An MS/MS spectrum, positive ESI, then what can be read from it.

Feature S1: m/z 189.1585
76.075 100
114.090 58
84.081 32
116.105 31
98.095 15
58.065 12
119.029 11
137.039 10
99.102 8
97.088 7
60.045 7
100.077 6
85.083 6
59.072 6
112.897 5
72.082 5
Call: The ion is C9H21N2O2+. (p = 0.94). Eluted at 0.2 min.
Annotated peaks: 58.065 C3H8N+; 60.045 C2H6NO+; 76.075 C3H10NO+; 84.081 C5H10N+; 98.095 C6H12N+ (loss of C3H9NO2); 114.090 C6H12NO+ (loss of C3H9NO); 116.105 C6H14NO+ (loss of C3H7NO)

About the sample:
Organism or sample type: Homo sapiens
Instrument: maXis
Sample: treatment: storage in freezer for 1 month; material: urine
Project: Urine Storage Study 5.16.22
